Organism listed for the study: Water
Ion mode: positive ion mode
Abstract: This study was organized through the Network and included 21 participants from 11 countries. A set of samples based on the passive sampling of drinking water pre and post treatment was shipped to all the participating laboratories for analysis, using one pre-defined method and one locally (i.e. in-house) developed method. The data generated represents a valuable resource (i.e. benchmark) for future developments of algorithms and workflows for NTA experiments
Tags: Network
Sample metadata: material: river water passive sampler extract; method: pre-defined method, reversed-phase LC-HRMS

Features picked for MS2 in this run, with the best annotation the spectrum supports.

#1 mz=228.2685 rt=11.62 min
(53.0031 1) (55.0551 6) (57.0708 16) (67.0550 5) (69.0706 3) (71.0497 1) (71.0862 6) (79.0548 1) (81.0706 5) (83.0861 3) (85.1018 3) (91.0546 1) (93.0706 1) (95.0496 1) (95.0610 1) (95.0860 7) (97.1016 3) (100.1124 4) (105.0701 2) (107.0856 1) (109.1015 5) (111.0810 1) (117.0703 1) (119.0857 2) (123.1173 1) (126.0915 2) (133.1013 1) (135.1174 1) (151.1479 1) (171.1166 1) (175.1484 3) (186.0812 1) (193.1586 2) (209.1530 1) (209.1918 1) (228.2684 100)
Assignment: The ion is C15H34N+. Confidence 1.00.
Annotated peaks: 55.0551: C4H7+; 57.0708: C4H9+; 69.0706: C5H9+; 71.0862: C5H11+; 83.0861: C6H11+; 85.1018: C6H13+; 97.1016: C7H13+; 228.2684: C15H34N+ precursor

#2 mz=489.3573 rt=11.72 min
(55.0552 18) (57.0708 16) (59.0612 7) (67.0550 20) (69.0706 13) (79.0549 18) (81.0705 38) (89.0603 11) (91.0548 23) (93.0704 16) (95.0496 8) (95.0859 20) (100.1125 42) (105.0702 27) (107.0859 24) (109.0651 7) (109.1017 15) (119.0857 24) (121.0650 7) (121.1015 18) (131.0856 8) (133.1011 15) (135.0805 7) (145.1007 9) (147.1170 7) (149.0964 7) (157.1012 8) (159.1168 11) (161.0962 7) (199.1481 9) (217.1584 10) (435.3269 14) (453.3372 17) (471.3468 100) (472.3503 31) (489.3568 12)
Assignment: The ion is C30H49O5+. Confidence 0.99.
Annotated peaks: 55.0552: C4H7+; 57.0708: C4H9+; 67.0550: C5H7+; 69.0706: C5H9+; 79.0549: C6H7+; 81.0705: C6H9+; 91.0548: C7H7+; 93.0704: C7H9+; 95.0496: C6H7O+; 95.0859: C7H11+; 105.0702: C8H9+; 107.0859: C8H11+; 109.0651: C7H9O+; 109.1017: C8H13+; 119.0857: C9H11+; 121.0650: C8H9O+; 121.1015: C9H13+; 131.0856: C10H11+; 133.1011: C10H13+; 135.0805: C9H11O+; 145.1007: C11H13+; 147.1170: C11H15+; 149.0964: C10H13O+; 157.1012: C12H13+; 159.1168: C12H15+; 161.0962: C11H13O+; 199.1481: C15H19+; 217.1584: C15H21O+; 435.3269: C30H43O2+ loss of 3 H2O; 453.3372: C30H45O3+ loss of 2 H2O; 471.3468: C30H47O4+ loss of H2O; 489.3568: C30H49O5+ precursor

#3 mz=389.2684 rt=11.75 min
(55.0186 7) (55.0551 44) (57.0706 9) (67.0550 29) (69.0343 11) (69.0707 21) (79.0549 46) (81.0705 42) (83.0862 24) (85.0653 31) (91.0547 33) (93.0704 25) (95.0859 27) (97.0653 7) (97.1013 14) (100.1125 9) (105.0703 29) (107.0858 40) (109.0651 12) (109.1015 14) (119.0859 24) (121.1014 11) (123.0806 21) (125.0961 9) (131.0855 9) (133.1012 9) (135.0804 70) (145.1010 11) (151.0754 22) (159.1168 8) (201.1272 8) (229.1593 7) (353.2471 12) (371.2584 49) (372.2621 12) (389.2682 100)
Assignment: The ion is C24H37O4+. Confidence 0.99.
Annotated peaks: 55.0186: C3H3O+; 55.0551: C4H7+; 57.0706: C4H9+; 67.0550: C5H7+; 69.0343: C4H5O+; 69.0707: C5H9+; 79.0549: C6H7+; 81.0705: C6H9+; 83.0862: C6H11+; 85.0653: C5H9O+; 91.0547: C7H7+; 93.0704: C7H9+; 95.0859: C7H11+; 97.0653: C6H9O+; 97.1013: C7H13+; 105.0703: C8H9+; 107.0858: C8H11+; 109.0651: C7H9O+; 109.1015: C8H13+; 119.0859: C9H11+; 121.1014: C9H13+; 123.0806: C8H11O+; 125.0961: C8H13O+; 131.0855: C10H11+; 133.1012: C10H13+; 135.0804: C9H11O+; 145.1010: C11H13+; 151.0754: C9H11O2+; 159.1168: C12H15+; 201.1272: C14H17O+; 229.1593: C16H21O+; 371.2584: C24H35O3+ loss of H2O; 389.2682: C24H37O4+ precursor

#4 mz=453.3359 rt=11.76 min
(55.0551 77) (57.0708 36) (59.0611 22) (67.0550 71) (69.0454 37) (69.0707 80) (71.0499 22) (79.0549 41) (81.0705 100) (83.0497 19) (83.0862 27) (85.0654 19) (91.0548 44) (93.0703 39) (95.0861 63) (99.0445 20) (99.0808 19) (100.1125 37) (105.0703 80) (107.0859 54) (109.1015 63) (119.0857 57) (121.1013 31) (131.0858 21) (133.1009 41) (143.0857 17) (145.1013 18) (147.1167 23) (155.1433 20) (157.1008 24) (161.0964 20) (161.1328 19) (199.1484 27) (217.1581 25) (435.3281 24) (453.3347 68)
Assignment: The ion is C30H45O3+. Confidence 1.00. May be an in-source fragment of 2.
Annotated peaks: 55.0551: C4H7+; 57.0708: C4H9+; 67.0550: C5H7+; 69.0707: C5H9+; 71.0499: C4H7O+; 79.0549: C6H7+; 81.0705: C6H9+; 83.0497: C5H7O+; 83.0862: C6H11+; 85.0654: C5H9O+; 91.0548: C7H7+; 93.0703: C7H9+; 95.0861: C7H11+; 99.0445: C5H7O2+; 99.0808: C6H11O+; 105.0703: C8H9+; 107.0859: C8H11+; 109.1015: C8H13+; 119.0857: C9H11+; 121.1013: C9H13+; 131.0858: C10H11+; 133.1009: C10H13+; 143.0857: C11H11+; 145.1013: C11H13+; 147.1167: C11H15+; 155.1433: C10H19O+; 157.1008: C12H13+; 161.0964: C11H13O+; 161.1328: C12H17+; 199.1484: C15H19+; 453.3347: C30H45O3+ precursor

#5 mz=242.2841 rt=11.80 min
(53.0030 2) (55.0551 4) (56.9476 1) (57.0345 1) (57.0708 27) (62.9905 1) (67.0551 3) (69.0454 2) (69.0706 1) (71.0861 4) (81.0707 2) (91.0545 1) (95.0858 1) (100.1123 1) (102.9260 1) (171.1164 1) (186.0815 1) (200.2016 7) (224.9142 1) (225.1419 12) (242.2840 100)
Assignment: The ion is C16H36N+. Confidence 1.00.
Annotated peaks: 55.0551: C4H7+; 57.0708: C4H9+; 71.0861: C5H11+; 242.2840: C16H36N+ precursor

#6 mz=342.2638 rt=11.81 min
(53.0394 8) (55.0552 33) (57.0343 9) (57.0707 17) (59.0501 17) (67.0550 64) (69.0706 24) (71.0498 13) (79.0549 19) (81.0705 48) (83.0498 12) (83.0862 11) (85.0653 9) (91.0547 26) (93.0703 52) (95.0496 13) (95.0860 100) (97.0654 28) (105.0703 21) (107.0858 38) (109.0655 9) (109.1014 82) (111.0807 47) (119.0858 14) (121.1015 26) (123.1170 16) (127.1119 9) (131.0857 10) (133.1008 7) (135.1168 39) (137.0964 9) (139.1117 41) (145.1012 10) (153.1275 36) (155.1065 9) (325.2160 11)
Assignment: C19H36NO4+; most likely C19H32O4 as [M+NH4]+. No structure assigned. Confidence 0.98.
Annotated peaks: 53.0394: C4H5+; 55.0552: C4H7+; 57.0343: C3H5O+; 57.0707: C4H9+; 59.0501: C3H7O+; 67.0550: C5H7+; 69.0706: C5H9+; 71.0498: C4H7O+; 79.0549: C6H7+; 81.0705: C6H9+; 83.0498: C5H7O+; 83.0862: C6H11+; 85.0653: C5H9O+; 91.0547: C7H7+; 93.0703: C7H9+; 95.0496: C6H7O+; 95.0860: C7H11+; 97.0654: C6H9O+; 105.0703: C8H9+; 107.0858: C8H11+; 109.0655: C7H9O+; 109.1014: C8H13+; 111.0807: C7H11O+; 119.0858: C9H11+; 121.1015: C9H13+; 123.1170: C9H15+; 127.1119: C8H15O+; 131.0857: C10H11+; 133.1008: C10H13+; 135.1168: C10H15+; 137.0964: C9H13O+; 139.1117: C9H15O+; 145.1012: C11H13+; 153.1275: C10H17O+; 155.1065: C9H15O2+

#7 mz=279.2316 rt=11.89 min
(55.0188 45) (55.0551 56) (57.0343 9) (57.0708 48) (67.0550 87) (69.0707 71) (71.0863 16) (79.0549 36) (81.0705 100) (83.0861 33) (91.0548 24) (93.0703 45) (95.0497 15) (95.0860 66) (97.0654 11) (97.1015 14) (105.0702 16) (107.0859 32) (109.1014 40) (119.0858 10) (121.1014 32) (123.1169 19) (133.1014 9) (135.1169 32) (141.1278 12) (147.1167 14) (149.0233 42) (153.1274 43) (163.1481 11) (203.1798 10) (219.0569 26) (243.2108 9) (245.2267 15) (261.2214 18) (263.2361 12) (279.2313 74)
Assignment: The ion is C18H31O2+. Likely class: Fatty Acyls. Confidence 1.00.
Annotated peaks: 55.0188: C3H3O+; 55.0551: C4H7+; 57.0343: C3H5O+; 57.0708: C4H9+; 67.0550: C5H7+; 69.0707: C5H9+; 71.0863: C5H11+; 79.0549: C6H7+; 81.0705: C6H9+; 83.0861: C6H11+; 91.0548: C7H7+; 93.0703: C7H9+; 95.0497: C6H7O+; 95.0860: C7H11+; 97.0654: C6H9O+; 97.1015: C7H13+; 105.0702: C8H9+; 107.0859: C8H11+; 109.1014: C8H13+; 119.0858: C9H11+; 121.1014: C9H13+; 123.1169: C9H15+; 133.1014: C10H13+; 135.1169: C10H15+; 141.1278: C9H17O+; 147.1167: C11H15+; 153.1274: C10H17O+; 163.1481: C12H19+; 203.1798: C15H23+ loss of C3H8O2; 243.2108: C18H27+ loss of 2 H2O; 261.2214: C18H29O+ loss of H2O; 279.2313: C18H31O2+ precursor

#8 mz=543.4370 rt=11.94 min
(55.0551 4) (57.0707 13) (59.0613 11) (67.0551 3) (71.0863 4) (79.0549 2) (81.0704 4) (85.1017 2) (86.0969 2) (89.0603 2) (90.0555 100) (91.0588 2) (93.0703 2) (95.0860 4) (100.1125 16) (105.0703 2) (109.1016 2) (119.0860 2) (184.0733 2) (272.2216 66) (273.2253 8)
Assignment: The ion is C30H59N2O6+. Likely class: Carboxylic acids and derivatives. Confidence 0.99.
Annotated peaks: 55.0551: C4H7+; 57.0707: C4H9+; 59.0613: C2H7N2+; 71.0863: C5H11+; 90.0555: C3H8NO2+; 95.0860: C7H11+; 100.1125: C6H14N+; 272.2216: C15H30NO3+

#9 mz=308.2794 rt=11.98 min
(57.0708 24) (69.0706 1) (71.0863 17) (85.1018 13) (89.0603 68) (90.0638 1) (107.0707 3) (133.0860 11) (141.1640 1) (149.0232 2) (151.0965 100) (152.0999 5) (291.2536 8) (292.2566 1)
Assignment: C16H38NO4+; most likely C16H34O4 as [M+NH4]+. No structure assigned. Likely class: Organooxygen compounds. Confidence 0.97.
Annotated peaks: 57.0708: C4H9+; 71.0863: C5H11+; 85.1018: C6H13+; 151.0965: C6H15O4+; 291.2536: C16H35O4+ loss of NH3
Ranked candidates for C16H34O4 [M+NH4]+: 2-[2-(2-decoxyethoxy)ethoxy]ethanol, CCCCCCCCCCOCCOCCOCCO: 0.49; 2-[2-[2-(8-methylnonoxy)ethoxy]ethoxy]ethanol, CC(C)CCCCCCCOCCOCCOCCO: 0.14; 2-[2-[2-(3-methylnonoxy)ethoxy]ethoxy]ethanol, CCCCCCC(C)CCOCCOCCOCCO: 0.06; 2-[2-[2-(7-methylnonoxy)ethoxy]ethoxy]ethanol, CCC(C)CCCCCCOCCOCCOCCO: 0.04; none of these: 0.27

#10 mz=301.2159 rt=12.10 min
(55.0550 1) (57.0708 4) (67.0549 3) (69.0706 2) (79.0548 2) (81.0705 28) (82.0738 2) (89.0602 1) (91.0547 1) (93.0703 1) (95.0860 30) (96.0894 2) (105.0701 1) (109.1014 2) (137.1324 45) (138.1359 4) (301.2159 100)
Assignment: The ion is C20H29O2+. Likely class: Prenol lipids. Confidence 1.00.
Annotated peaks: 57.0708: C4H9+; 67.0549: C5H7+; 69.0706: C5H9+; 79.0548: C6H7+; 81.0705: C6H9+; 95.0860: C7H11+; 109.1014: C8H13+; 137.1324: C10H17+; 301.2159: C20H29O2+ precursor

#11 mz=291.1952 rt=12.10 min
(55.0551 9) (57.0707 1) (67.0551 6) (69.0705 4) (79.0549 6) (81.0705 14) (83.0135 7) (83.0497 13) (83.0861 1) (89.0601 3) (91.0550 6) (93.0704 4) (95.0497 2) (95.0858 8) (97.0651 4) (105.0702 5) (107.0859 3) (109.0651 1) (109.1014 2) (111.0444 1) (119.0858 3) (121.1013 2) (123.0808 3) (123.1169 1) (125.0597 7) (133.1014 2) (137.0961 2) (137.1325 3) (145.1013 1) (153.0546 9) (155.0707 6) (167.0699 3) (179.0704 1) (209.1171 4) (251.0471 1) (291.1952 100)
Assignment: C18H27O3+; most likely C18H26O3 as [M+H]+. No structure assigned. Confidence 0.83.
Annotated peaks: 55.0551: C4H7+; 57.0707: C4H9+; 67.0551: C5H7+; 69.0705: C5H9+; 79.0549: C6H7+; 81.0705: C6H9+; 83.0135: C4H3O2+; 83.0497: C5H7O+; 83.0861: C6H11+; 91.0550: C7H7+; 93.0704: C7H9+; 95.0497: C6H7O+; 95.0858: C7H11+; 97.0651: C6H9O+; 105.0702: C8H9+; 107.0859: C8H11+; 109.0651: C7H9O+; 109.1014: C8H13+; 111.0444: C6H7O2+; 119.0858: C9H11+; 121.1013: C9H13+; 123.0808: C8H11O+; 123.1169: C9H15+; 125.0597: C7H9O2+; 133.1014: C10H13+; 137.0961: C9H13O+; 137.1325: C10H17+; 145.1013: C11H13+; 153.0546: C8H9O3+; 155.0707: C8H11O3+; 167.0699: C9H11O3+; 179.0704: C10H11O3+; 209.1171: C12H17O3+ loss of C6H10; 291.1952: C18H27O3+ precursor

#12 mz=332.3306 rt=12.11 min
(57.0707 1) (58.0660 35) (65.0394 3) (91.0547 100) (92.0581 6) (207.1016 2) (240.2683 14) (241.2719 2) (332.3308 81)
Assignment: Benzyl-dimethyl-tetradecylammonium, CCCCCCCCCCCCCC[N+](C)(C)Cc1ccccc1 or a close isomer (C23H42N, [M]+). Confidence 0.97.
Annotated peaks: 58.0660: C3H8N+; 91.0547: C7H7+; 240.2683: C16H34N+ loss of C7H8; 332.3308: C23H42N+ precursor
Ranked candidates for C23H42N [M]+: Benzyl-dimethyl-tetradecylammonium, CCCCCCCCCCCCCC[N+](C)(C)Cc1ccccc1: 0.97; none of these: 0.03

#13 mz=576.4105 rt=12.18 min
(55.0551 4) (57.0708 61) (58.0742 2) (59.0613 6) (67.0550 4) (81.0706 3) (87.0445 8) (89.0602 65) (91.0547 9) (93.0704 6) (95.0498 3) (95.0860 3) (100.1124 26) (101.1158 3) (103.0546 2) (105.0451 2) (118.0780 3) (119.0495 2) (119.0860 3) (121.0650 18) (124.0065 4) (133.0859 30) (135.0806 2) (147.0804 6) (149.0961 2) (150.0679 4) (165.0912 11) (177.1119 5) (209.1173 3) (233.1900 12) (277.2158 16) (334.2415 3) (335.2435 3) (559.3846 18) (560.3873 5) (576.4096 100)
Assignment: The ion is C30H58NO9+. Likely class: Benzene and substituted derivatives. Confidence 1.00.
Annotated peaks: 55.0551: C4H7+; 57.0708: C4H9+; 67.0550: C5H7+; 81.0706: C6H9+; 87.0445: C4H7O2+; 89.0602: C4H9O2+; 91.0547: C7H7+; 93.0704: C7H9+; 95.0498: C6H7O+; 119.0860: C9H11+; 121.0650: C8H9O+; 133.0859: C6H13O3+; 147.0804: C10H11O+; 165.0912: C10H13O2+; 177.1119: C8H17O4+; 209.1173: C12H17O3+; 233.1900: C16H25O+; 277.2158: C18H29O2+; 335.2435: C17H35O6+; 559.3846: C30H55O9+ loss of NH3; 576.4096: C30H58NO9+ precursor

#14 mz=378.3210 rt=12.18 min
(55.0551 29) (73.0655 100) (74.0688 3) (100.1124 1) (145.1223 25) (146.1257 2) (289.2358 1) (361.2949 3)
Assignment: The ion is C20H44NO5+. Confidence 0.98.
Annotated peaks: 55.0551: C4H7+; 73.0655: C4H9O+; 145.1223: C8H17O2+
Ranked candidates: 1,6,11,16,21-pentaoxacyclopentacosane, C1CCOCCCCOCCCCOCCCCOCCCCOC1 as [M+NH4]+: 0.49; 4-[4-[4-[4-(4-aminobutoxy)butoxy]butoxy]butoxy]butan-1-ol, NCCCCOCCCCOCCCCOCCCCOCCCCO as [M+H]+: 0.06; none of these: 0.45

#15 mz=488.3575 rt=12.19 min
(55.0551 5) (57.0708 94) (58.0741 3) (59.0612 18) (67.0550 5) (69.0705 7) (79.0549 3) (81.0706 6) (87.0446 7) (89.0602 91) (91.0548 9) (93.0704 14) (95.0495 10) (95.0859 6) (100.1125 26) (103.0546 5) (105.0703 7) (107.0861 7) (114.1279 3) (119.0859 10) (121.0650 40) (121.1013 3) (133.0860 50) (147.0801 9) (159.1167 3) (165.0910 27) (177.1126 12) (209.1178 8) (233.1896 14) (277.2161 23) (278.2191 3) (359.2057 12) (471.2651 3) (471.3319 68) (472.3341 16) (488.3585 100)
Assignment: The ion is C26H50NO7+. Confidence 1.00.
Annotated peaks: 55.0551: C4H7+; 57.0708: C4H9+; 67.0550: C5H7+; 69.0705: C5H9+; 81.0706: C6H9+; 87.0446: C4H7O2+; 91.0548: C7H7+; 93.0704: C7H9+; 95.0495: C6H7O+; 95.0859: C7H11+; 103.0546: C8H7+; 105.0703: C8H9+; 107.0861: C8H11+; 119.0859: C9H11+; 121.0650: C8H9O+; 147.0801: C10H11O+; 165.0910: C10H13O2+; 209.1178: C12H17O3+; 233.1896: C16H25O+; 471.3319: C26H47O7+ loss of NH3; 488.3585: C26H50NO7+ precursor

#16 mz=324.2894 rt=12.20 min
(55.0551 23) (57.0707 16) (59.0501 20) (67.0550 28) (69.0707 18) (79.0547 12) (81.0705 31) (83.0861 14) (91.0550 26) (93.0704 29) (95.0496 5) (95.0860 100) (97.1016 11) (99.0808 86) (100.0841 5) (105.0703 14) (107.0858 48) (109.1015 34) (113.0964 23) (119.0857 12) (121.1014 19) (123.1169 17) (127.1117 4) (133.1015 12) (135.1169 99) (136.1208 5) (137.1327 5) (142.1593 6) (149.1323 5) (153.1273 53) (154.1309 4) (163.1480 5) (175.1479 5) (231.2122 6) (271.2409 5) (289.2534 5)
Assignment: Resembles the [M+H]+ spectrum of rosiptor (C=C1CCC2C(CN)C(C3(C)CCC(O)CC3CO)CCC12C, m/z 322.2741); the precursor differs by +H2. Ion C20H38NO2+, neutral C20H37NO2. The scaffold is a hypothesis.
Annotated peaks: 55.0551: C4H7+; 57.0707: C4H9+; 59.0501: C3H7O+; 67.0550: C5H7+; 69.0707: C5H9+; 79.0547: C6H7+; 81.0705: C6H9+; 83.0861: C6H11+; 91.0550: C7H7+; 93.0704: C7H9+; 95.0496: C6H7O+; 95.0860: C7H11+; 97.1016: C7H13+; 99.0808: C6H11O+; 105.0703: C8H9+; 107.0858: C8H11+; 109.1015: C8H13+; 119.0857: C9H11+; 121.1014: C9H13+; 123.1169: C9H15+; 127.1117: C8H15O+; 133.1015: C10H13+; 135.1169: C10H15+; 137.1327: C10H17+; 149.1323: C11H17+; 163.1480: C12H19+; 175.1479: C13H19+

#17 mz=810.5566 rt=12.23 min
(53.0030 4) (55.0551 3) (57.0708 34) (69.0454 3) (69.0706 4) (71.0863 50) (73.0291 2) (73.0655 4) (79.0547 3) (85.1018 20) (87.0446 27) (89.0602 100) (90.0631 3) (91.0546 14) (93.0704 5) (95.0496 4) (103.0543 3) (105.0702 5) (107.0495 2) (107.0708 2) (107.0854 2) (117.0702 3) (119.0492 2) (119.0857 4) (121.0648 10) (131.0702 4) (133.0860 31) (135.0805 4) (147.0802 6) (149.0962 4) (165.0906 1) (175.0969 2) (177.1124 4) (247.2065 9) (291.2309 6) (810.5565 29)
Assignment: C41H80NO14+; most likely C41H76O14 as [M+NH4]+. No structure assigned. Likely class: Phenol ethers. Confidence 0.92.
Annotated peaks: 57.0708: C4H9+; 69.0706: C5H9+; 71.0863: C5H11+; 73.0655: C4H9O+; 85.1018: C6H13+; 87.0446: C4H7O2+; 89.0602: C4H9O2+; 91.0546: C7H7+; 93.0704: C7H9+; 95.0496: C6H7O+; 105.0702: C8H9+; 121.0648: C8H9O+; 133.0860: C6H13O3+; 135.0805: C9H11O+; 147.0802: C10H11O+; 149.0962: C10H13O+; 247.2065: C17H27O+; 810.5565: C41H80NO14+ precursor
Ranked candidates for C41H76O14 [M+NH4]+: CCCCCCCCCc1ccc(OCCOCCOCCOCCOCCOCCOCCOCCOCCOCCOCCOCCOCCO)cc1: 0.46; CCCCCCC(C)(C)c1ccc(OCCOCCOCCOCCOCCOCCOCCOCCOCCOCCOCCOCCOCCO)cc1: 0.07; CCC(C)CCC(CC)c1ccc(OCCOCCOCCOCCOCCOCCOCCOCCOCCOCCOCCOCCOCCO)cc1: 0.05; CCCCCC(C)(CC)c1ccc(OCCOCCOCCOCCOCCOCCOCCOCCOCCOCCOCCOCCOCCO)cc1: 0.04; none of these: 0.38

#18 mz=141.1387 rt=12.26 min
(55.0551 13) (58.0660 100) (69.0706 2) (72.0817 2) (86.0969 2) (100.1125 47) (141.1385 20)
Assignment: The ion is C8H17N2+. Confidence 0.98.
Annotated peaks: 55.0551: C4H7+ loss of C4H10N2; 58.0660: C3H8N+ loss of C5H9N; 100.1125: C6H14N+ loss of C2H3N; 141.1385: C8H17N2+ precursor
